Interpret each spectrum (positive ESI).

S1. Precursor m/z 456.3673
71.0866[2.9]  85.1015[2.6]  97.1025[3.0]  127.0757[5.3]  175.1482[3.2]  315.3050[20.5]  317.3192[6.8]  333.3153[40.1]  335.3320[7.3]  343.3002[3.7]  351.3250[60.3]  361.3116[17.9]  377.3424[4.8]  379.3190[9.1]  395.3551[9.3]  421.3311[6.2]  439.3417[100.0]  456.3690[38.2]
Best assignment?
Ion C26H50NO5+, likely [M+NH4]+ of C26H46O5; structure open. Confidence 0.99. Retention time: 4.0 min.
Structure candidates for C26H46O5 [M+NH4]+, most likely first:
- CCCCCCCCCCCCCCCCCC=C1CC(CO)(COC(C)=O)OC1=O 0.46
- something else 0.54
Peak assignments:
- 456.3690 precursor
- 439.3417 C26H47O5+
- 421.3311 C26H45O4+
- 395.3551 C25H47O3+
- 379.3190 C24H43O3+
- 377.3424 C25H45O2+
- 361.3116 C24H41O2+
- 351.3250 C23H43O2+
- 335.3320 C23H43O+
- 333.3153 C23H41O+
- 317.3192 C23H41+
- 315.3050 C23H39+
- 127.0757 C7H11O2+

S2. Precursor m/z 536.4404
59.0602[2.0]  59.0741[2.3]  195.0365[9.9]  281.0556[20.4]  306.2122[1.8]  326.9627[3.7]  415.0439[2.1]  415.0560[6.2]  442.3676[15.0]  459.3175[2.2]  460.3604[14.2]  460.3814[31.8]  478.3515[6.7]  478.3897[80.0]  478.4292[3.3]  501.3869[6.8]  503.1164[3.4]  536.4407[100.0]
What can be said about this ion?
Unknown. Retention time: 3.5 min.

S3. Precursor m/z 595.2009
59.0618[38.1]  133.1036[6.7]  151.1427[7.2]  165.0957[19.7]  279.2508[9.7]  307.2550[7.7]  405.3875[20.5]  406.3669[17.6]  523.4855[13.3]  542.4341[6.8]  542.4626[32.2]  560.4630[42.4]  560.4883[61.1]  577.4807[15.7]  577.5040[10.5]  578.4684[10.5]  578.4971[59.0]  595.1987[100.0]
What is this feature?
Unassigned. Retention time: 3.1 min.

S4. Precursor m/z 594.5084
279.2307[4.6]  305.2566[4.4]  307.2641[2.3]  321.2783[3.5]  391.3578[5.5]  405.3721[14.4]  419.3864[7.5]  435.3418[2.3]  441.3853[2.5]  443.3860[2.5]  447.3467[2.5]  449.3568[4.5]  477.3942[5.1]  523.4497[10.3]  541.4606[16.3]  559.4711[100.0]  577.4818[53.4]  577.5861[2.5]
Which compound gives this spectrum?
Ion C36H68NO5+, likely [M+NH4]+ of C36H64O5; structure open. Confidence 0.86. Retention time: 3.3 min.
Peak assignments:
- 577.4818 C36H65O5+
- 559.4711 C36H63O4+
- 541.4606 C36H61O3+
- 523.4497 C36H59O2+
- 477.3942 C30H53O4+
- 419.3864 C28H51O2+
- 405.3721 C27H49O2+
- 391.3578 C26H47O2+
- 279.2307 C18H31O2+

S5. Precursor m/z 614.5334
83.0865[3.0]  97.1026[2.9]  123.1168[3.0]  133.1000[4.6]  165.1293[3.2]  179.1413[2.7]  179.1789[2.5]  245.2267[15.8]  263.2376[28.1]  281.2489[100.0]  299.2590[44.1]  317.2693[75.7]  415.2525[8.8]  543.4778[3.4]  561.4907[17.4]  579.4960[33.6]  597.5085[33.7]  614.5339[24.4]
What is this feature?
Ion C36H72NO6+, likely [M+NH4]+ of C36H68O6; structure open. Confidence 0.91. Retention time: 3.0 min.
Peak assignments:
- 614.5339 precursor
- 597.5085 C36H69O6+
- 579.4960 C36H67O5+
- 561.4907 C36H65O4+
- 317.2693 C18H37O4+
- 299.2590 C18H35O3+
- 281.2489 C18H33O2+
- 263.2376 C18H31O+
- 245.2267 C18H29+

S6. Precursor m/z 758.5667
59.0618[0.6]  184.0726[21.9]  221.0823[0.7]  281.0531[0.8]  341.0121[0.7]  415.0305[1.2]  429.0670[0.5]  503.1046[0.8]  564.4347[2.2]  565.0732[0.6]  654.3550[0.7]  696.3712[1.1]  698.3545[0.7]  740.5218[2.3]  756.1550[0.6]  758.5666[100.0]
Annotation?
PC 34:2, C42H80NO8P, [M+H]+; phosphatidylcholine by its class-specific fragments. Retention time: 3.9 min.
Peak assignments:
- 758.5666 precursor
- 184.0726 C5H15NO4P+

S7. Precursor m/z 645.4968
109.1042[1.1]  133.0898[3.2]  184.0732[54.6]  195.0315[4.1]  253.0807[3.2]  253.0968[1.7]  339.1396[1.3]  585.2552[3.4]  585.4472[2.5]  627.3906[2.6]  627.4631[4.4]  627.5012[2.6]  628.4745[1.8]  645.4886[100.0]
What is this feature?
Fragments are those of a sphingomyelin. Mass fits SM 30:2;O2, C35H69N2O6P, as [M+H]+. Retention time: 3.8 min.
Peak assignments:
- 184.0732 C5H15NO4P+

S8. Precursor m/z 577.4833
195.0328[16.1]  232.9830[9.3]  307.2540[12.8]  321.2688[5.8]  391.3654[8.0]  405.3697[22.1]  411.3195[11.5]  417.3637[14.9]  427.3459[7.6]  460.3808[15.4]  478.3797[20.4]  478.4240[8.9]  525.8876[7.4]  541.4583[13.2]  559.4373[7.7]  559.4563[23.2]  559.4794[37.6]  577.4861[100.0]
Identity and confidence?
No confident match or formula. Retention time: 3.5 min.

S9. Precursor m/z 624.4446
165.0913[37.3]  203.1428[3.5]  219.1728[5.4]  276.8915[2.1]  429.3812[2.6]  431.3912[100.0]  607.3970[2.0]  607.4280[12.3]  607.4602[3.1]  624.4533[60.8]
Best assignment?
Ion C35H62NO8+, likely [M+NH4]+ of C35H58O8; structure open. Likely class: Prenol lipids. Confidence 0.99. Retention time: 3.3 min.
Structure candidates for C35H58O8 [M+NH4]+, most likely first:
- Cc1c(C)c2c(c(C)c1OC1OC(C(=O)O)C(O)C(O)C1O)CCC(C)(CCCC(C)CCCC(C)CCCC(C)C)O2 (in silico) 0.23
- something else 0.77
Peak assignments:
- 624.4533 precursor
- 431.3912 C29H51O2+
- 165.0913 C10H13O2+

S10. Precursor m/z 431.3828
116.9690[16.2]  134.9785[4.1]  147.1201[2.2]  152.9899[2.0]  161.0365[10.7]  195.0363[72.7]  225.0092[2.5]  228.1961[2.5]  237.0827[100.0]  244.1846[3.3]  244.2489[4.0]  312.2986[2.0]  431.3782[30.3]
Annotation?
Not annotated. Retention time: 3.4 min.

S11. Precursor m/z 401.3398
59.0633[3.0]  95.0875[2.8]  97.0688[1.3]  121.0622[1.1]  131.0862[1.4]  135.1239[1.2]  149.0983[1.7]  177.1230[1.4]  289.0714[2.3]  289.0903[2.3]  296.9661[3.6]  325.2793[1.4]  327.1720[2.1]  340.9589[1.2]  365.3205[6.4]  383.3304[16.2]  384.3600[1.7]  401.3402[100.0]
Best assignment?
The ion is C27H45O2+. Confidence 0.99. Retention time: 3.9 min.
Structure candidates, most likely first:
- alfacalcidol, C=C1C(=CC=C2CCCC3(C)C2CCC3C(C)CCCC(C)C)CC(O)CC1O as [M+H]+ 0.27
- 7-Dehydrocholesterol 5,6-oxide, CC(C)CCCC(C)C1CCC2C3=CC4OC45CC(O)CCC5(C)C3CCC21C as [M+H]+ 0.09
- cholesta-5,7-dien-3beta,25-diol, CC(CCCC(C)(C)O)C1CCC2C3=CC=C4CC(O)CCC4(C)C3CCC21C as [M+H]+ 0.07
- cholestan-6-oxo-3,5-diol (LMST01010126), CC(C)CCCC(C)C1CCC2C3CC(=O)C4(O)CC(O)CCC4(C)C3CCC12C as [M+H-H2O]+ 0.05
- something else 0.52
Peak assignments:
- 401.3402 precursor
- 383.3304 C27H43O+
- 365.3205 C27H41+
- 131.0862 C10H11+

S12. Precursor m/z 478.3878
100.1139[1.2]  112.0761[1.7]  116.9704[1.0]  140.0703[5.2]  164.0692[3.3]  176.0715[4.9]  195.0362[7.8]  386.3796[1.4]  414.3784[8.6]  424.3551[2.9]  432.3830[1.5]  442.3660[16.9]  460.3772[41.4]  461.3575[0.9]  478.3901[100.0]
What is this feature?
The ion is C29H52NO4+. Confidence 0.99. Retention time: 3.5 min.
Peak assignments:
- 478.3901 precursor
- 460.3772 C29H50NO3+
- 442.3660 C29H48NO2+
- 176.0715 C10H10NO2+
- 140.0703 C7H10NO2+
- 112.0761 C6H10NO+

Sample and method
Sample origin: Homo sapiens
Study design: Plasma from patients with treatment-resistant depression undergoing electroconvulsive therapy was profiled by untargeted LC-MS. Samples were taken before the first ECT treatment and about 3 weeks later, before the tenth treatment, to look for biomarkers of treatment response.
Time: baseline before first ECT
Method: QTOF positive mode
Treatment: electroconvulsive therapy
Material: blood plasma
Clinical group: treatment-resistant depression
Dataset: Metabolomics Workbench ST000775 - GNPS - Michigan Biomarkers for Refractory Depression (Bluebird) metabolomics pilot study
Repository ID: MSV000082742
